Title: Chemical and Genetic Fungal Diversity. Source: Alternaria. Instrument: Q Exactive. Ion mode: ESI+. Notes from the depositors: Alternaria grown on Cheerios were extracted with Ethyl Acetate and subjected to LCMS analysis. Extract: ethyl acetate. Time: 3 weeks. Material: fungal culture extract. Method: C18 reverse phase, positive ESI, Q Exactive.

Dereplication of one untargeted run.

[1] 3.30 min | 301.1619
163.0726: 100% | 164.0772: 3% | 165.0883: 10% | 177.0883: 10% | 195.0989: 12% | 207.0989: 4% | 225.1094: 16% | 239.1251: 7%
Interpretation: Ion C11H21N6O4+, likely [M+H]+ of C11H20N6O4; structure open. Confidence 0.94.
Assigned peaks: 239.1251: C9H15N6O2+ (C2H6O2 lost); 225.1094: C8H13N6O2+ (C3H8O2 lost); 195.0989: C7H11N6O+ (C4H10O3 lost); 165.0883: C6H9N6+ (C5H12O4 lost); 163.0726: C6H7N6+ (C5H14O4 lost)
Chance of each structure: COCNc1nc(N(CO)COC)nc(N(CO)COC)n1 as [M+H-H2O]+ (0.18); COCNc1nc(NC(C)=O)nc(N(COC)COC)n1 as [M+H]+ (0.07); COCN(CO)c1nc(NCO)nc(N(COC)COC)n1 as [M+H-H2O]+ (0.06); COCNc1nc(N(C)COC)nc(N(C=O)COC)n1 as [M+H]+ (0.04); not listed (0.65)

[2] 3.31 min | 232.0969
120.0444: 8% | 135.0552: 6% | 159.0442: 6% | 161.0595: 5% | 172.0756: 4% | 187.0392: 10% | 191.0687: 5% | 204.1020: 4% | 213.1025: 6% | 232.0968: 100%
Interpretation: Composition C13H14NO3+; not identified further. Confidence 0.94.
Assigned peaks: 232.0968: C13H14NO3+ (precursor); 204.1020: C12H14NO2+ (CO lost); 187.0392: C11H7O3+ (C2H7N lost); 172.0756: C11H10NO+ (C2H4O2 lost); 161.0595: C10H9O2+ (C3H5NO lost); 159.0442: C10H7O2+ (C3H7NO lost); 120.0444: C7H6NO+ (C6H8O2 lost)

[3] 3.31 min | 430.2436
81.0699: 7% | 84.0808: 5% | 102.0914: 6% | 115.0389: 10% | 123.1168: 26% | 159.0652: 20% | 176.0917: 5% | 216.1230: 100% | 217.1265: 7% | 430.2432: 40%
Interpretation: Composition C21H36NO8+; not identified further. Confidence 0.99.
Assigned peaks: 430.2432: C21H36NO8+ (precursor); 216.1230: C10H18NO4+; 176.0917: C7H14NO4+; 159.0652: C7H11O4+; 123.1168: C9H15+; 115.0389: C5H7O3+; 102.0914: C5H12NO+; 84.0808: C5H10N+; 81.0699: C6H9+

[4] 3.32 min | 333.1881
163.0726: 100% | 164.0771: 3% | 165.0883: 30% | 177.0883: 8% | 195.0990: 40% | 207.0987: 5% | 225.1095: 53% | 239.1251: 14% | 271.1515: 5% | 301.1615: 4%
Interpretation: Ion C12H25N6O5+, likely [M+H]+ of C12H24N6O5; structure open. Confidence 0.98.
Assigned peaks: 301.1615: C11H21N6O4+ (CH4O lost); 271.1515: C10H19N6O3+ (C2H6O2 lost); 239.1251: C9H15N6O2+ (C3H10O3 lost); 177.0883: C7H9N6+ (C5H16O5 lost); 165.0883: C6H9N6+ (C6H16O5 lost); 163.0726: C6H7N6+ (C6H18O5 lost)
Chance of each structure for C12H24N6O5 [M+H]+: COCN(COC)c1nc(NCO)nc(N(COC)COC)n1 (0.47); COCNc1nc(N(CO)COC)nc(N(COC)COC)n1 (0.30); not listed (0.23)

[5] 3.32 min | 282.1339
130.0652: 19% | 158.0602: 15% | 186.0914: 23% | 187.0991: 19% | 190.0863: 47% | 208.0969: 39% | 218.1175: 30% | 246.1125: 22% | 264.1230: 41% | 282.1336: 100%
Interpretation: Composition C14H20NO5+; not identified further. Confidence 0.99.
Assigned peaks: 282.1336: C14H20NO5+ (precursor); 264.1230: C14H18NO4+ (H2O lost); 246.1125: C14H16NO3+ (2 H2O lost); 218.1175: C13H16NO2+ (CH2O2 + H2O lost); 208.0969: C11H14NO3+ (C3H6O2 lost); 190.0863: C11H12NO2+ (C3H8O3 lost); 187.0991: C12H13NO+•; 186.0914: C12H12NO+ (C2H8O4 lost); 130.0652: C9H8N+ (C5H12O5 lost)
Chance of each structure for C14H19NO5 [M+H]+: C=C1C2OC3CC(O)C(O)C2(C(=O)N1OC)C3C=CC (0.07); C=C1C(O)C2(C(=O)N1OC)C(C=CC)C=CC(O)C2O (0.06); not listed (0.87)

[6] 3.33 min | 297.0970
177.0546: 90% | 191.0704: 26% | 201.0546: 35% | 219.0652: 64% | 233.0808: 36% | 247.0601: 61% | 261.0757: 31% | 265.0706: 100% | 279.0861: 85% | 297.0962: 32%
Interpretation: Composition C14H17O7+; not identified further. Confidence 1.00.
Assigned peaks: 297.0962: C14H17O7+ (precursor); 279.0861: C14H15O6+ (H2O lost); 265.0706: C13H13O6+ (CH4O lost); 261.0757: C14H13O5+ (2 H2O lost); 247.0601: C13H11O5+ (CH6O2 lost); 233.0808: C13H13O4+ (CH2O2 + H2O lost); 219.0652: C12H11O4+ (C2H6O3 lost); 201.0546: C12H9O3+ (C2H8O4 lost); 191.0704: C11H11O3+ (C3H6O4 lost); 177.0546: C10H9O3+ (C4H8O4 lost)

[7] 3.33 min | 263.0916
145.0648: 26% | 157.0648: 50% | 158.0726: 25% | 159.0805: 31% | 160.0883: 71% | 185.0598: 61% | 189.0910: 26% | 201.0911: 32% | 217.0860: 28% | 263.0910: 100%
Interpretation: Composition C14H15O5+; not identified further. Confidence 0.99.
Assigned peaks: 263.0910: C14H15O5+ (precursor); 217.0860: C13H13O3+ (CH2O2 lost); 201.0911: C13H13O2+ (CH2O3 lost); 189.0910: C12H13O2+ (C2H2O3 lost); 185.0598: C12H9O2+ (C2H6O3 lost); 160.0883: C11H12O+•; 159.0805: C11H11O+ (C3H4O4 lost); 158.0726: C11H10O+•; 157.0648: C11H9O+ (C3H6O4 lost); 145.0648: C10H9O+ (C4H6O4 lost)
Chance of each structure for C14H14O5 [M+H]+: COc1cc(C)c2c(c1)C1OC(=O)CC1(C)OC2=O (0.06); COC(=O)C12CC(=O)OC1c1cc(OC)ccc1C2 (0.05); CC=C1C(=O)OC23C=CC4C(OC)=COC(OC12)C43 (in silico) (0.05); COC(=O)C1=CC2C=C(C)C1C1(CCC(=O)O1)C2=O (0.03); not listed (0.81)

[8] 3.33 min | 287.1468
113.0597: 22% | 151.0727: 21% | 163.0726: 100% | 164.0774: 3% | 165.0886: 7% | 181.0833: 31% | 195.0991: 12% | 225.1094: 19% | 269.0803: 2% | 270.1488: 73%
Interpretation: Unknown.

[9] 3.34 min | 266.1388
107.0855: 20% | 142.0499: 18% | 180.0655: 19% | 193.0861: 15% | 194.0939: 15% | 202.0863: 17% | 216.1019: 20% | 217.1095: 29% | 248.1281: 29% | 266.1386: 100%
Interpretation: Composition C14H20NO4+; not identified further. Confidence 1.00.
Assigned peaks: 266.1386: C14H20NO4+ (precursor); 248.1281: C14H18NO3+ (H2O lost); 217.1095: C13H15NO2+•; 216.1019: C13H14NO2+ (CH6O2 lost); 202.0863: C12H12NO2+ (C2H8O2 lost); 194.0939: C11H14O3+•; 193.0861: C11H13O3+ (C3H7NO lost); 180.0655: C9H10NO3+ (C5H10O lost); 142.0499: C6H8NO3+ (C8H12O lost); 107.0855: C8H11+ (C6H9NO4 lost)

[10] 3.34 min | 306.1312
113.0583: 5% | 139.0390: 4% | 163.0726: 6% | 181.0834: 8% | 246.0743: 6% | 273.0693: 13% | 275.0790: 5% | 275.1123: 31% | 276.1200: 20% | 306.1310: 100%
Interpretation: Ion C14H21NNaO5+, likely [M+Na]+ of C14H21NO5; structure open. Confidence 0.98.
Assigned peaks: 306.1310: C14H21NNaO5+ (precursor); 276.1200: C13H19NNaO4+ (CH2O lost); 275.1123: C13H18NNaO4+•; 246.0743: C11H13NNaO4+ (C3H8O lost); 181.0834: C8H14NaO3+ (C6H7NO2 lost); 163.0726: C8H12NaO2+ (C6H9NO3 lost); 139.0390: C7H7O3+ (C7H14NNaO2 lost); 113.0583: C4H10NaO2+ (C10H11NO3 lost)

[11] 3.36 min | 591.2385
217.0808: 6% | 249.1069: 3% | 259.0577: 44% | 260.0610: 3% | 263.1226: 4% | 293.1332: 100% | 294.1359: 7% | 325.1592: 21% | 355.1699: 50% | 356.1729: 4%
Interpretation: No confident match or formula.

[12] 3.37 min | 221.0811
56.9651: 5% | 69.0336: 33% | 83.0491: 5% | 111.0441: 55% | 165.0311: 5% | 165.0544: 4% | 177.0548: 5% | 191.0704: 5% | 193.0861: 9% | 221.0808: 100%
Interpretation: Composition C12H13O4+; not identified further. Confidence 0.99.
Assigned peaks: 221.0808: C12H13O4+ (precursor); 193.0861: C11H13O3+ (CO lost); 191.0704: C11H11O3+ (CH2O lost); 177.0548: C10H9O3+ (C2H4O lost); 165.0544: C9H9O3+ (C3H4O lost); 111.0441: C6H7O2+ (C6H6O2 lost); 83.0491: C5H7O+ (C7H6O3 lost); 69.0336: C4H5O+ (C8H8O3 lost)

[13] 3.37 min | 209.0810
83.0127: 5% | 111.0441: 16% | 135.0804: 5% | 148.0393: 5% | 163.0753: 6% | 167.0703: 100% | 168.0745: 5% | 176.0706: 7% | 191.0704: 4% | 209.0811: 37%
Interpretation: Composition C11H13O4+; not identified further. Confidence 1.00.
Assigned peaks: 209.0811: C11H13O4+ (precursor); 191.0704: C11H11O3+ (H2O lost); 167.0703: C9H11O3+ (C2H2O lost); 163.0753: C10H11O2+ (CH2O2 lost); 135.0804: C9H11O+ (C2H2O3 lost); 111.0441: C6H7O2+ (C5H6O2 lost); 83.0127: C4H3O2+ (C7H10O2 lost)

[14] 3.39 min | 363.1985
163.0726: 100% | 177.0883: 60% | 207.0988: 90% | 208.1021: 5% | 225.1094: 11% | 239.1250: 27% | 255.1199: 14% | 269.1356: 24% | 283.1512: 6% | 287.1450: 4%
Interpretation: Ion C13H27N6O6+, likely [M+H]+ of C13H26N6O6; structure open. Confidence 0.94.
Assigned peaks: 283.1512: C11H19N6O3+ (C2H8O3 lost); 269.1356: C10H17N6O3+ (C3H10O3 lost); 177.0883: C7H9N6+ (C6H18O6 lost); 163.0726: C6H7N6+
Chance of each structure for C13H26N6O6 [M+H]+: COCN(CO)c1nc(N(CO)COC)nc(N(COC)COC)n1 (0.46); COCN(COC)c1nc(N(CO)CO)nc(N(COC)COC)n1 (0.23); not listed (0.31)

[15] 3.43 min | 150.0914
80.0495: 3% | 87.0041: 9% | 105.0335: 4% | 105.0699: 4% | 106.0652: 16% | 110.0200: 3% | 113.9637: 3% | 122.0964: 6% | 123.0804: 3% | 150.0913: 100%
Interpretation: Composition C9H12NO+; not identified further. Confidence 0.99.
Assigned peaks: 150.0913: C9H12NO+ (precursor); 123.0804: C8H11O+ (HCN lost); 122.0964: C8H12N+ (CO lost); 106.0652: C7H8N+ (C2H4O lost); 105.0699: C8H9+ (CH3NO lost); 105.0335: C7H5O+ (C2H7N lost); 80.0495: C5H6N+ (C4H6O lost)

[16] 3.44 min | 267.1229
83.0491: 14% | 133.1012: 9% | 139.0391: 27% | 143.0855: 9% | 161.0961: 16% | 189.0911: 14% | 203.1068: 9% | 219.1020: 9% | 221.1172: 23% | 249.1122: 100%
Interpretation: Composition C14H19O5+; not identified further. Confidence 1.00.
Assigned peaks: 249.1122: C14H17O4+ (H2O lost); 221.1172: C13H17O3+ (CH2O2 lost); 219.1020: C13H15O3+ (CH4O2 lost); 203.1068: C13H15O2+ (CH2O2 + H2O lost); 189.0911: C12H13O2+ (C2H6O3 lost); 161.0961: C11H13O+ (C3H6O4 lost); 143.0855: C11H11+ (C3H8O5 lost); 139.0391: C7H7O3+ (C7H12O2 lost); 133.1012: C10H13+ (C4H6O5 lost); 83.0491: C5H7O+ (C9H12O4 lost)

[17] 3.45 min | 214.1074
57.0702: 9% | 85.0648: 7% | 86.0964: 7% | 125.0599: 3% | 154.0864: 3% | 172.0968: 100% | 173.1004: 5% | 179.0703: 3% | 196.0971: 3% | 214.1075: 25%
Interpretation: Composition C10H16NO4+; not identified further. Confidence 1.00.
Assigned peaks: 214.1075: C10H16NO4+ (precursor); 172.0968: C8H14NO3+ (C2H2O lost); 86.0964: C5H12N+ (C5H4O4 lost); 85.0648: C5H9O+ (C5H7NO3 lost); 57.0702: C4H9+ (C6H7NO4 lost)

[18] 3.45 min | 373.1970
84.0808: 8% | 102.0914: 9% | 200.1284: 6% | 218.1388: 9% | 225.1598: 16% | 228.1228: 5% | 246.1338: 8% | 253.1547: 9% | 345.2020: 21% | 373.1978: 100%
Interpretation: Composition C17H29N2O7+; not identified further. Confidence 0.93.
Assigned peaks: 373.1978: C17H29N2O7+ (precursor); 345.2020: C16H29N2O6+ (CO lost); 253.1547: C13H21N2O3+ (C4H8O4 lost); 246.1338: C11H20NO5+ (C6H9NO2 lost); 228.1228: C11H18NO4+ (C6H11NO3 lost); 225.1598: C12H21N2O2+ (C5H8O5 lost); 218.1388: C10H20NO4+ (C7H9NO3 lost); 200.1284: C10H18NO3+ (C7H11NO4 lost); 102.0914: C5H12NO+; 84.0808: C5H10N+

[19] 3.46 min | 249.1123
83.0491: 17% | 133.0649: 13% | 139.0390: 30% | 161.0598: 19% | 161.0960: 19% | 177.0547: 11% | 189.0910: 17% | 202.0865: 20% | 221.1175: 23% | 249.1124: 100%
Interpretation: Composition C14H17O4+; not identified further. Confidence 0.99.
Assigned peaks: 249.1124: C14H17O4+ (precursor); 221.1175: C13H17O3+ (CO lost); 189.0910: C12H13O2+ (C2H4O2 lost); 177.0547: C10H9O3+ (C4H8O lost); 161.0960: C11H13O+ (C3H4O3 lost); 161.0598: C10H9O2+ (C4H8O2 lost); 139.0390: C7H7O3+ (C7H10O lost); 133.0649: C9H9O+ (C5H8O3 lost); 83.0491: C5H7O+ (C9H10O3 lost)
Chance of each structure: nigerapyrone D, COc1cc(C=CC(C)=CC(C)=O)oc(=O)c1C as [M+H]+ (0.11); COc1cc(=O)oc(C=CC=CC=CCO)c1C as [M+H]+ (in silico) (0.05); 7-(4-methoxy-5-methyl-6-oxopyran-2-yl)hept-6-enoic acid, COc1cc(C=CCCCCC(=O)O)oc(=O)c1C as [M+H-H2O]+ (0.05); not listed (0.79)

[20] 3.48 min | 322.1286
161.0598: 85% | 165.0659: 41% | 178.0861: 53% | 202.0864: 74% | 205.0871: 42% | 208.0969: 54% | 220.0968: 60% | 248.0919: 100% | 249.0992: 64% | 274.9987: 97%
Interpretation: Composition C16H20NO6+; not identified further. Confidence 0.99.
Assigned peaks: 249.0992: C13H15NO4+•; 248.0919: C13H14NO4+ (C3H6O2 lost); 220.0968: C12H14NO3+ (C4H6O3 lost); 208.0969: C11H14NO3+ (C5H6O3 lost); 202.0864: C12H12NO2+ (C4H8O4 lost); 178.0861: C10H12NO2+ (C6H8O4 lost); 161.0598: C10H9O2+ (C6H11NO4 lost)
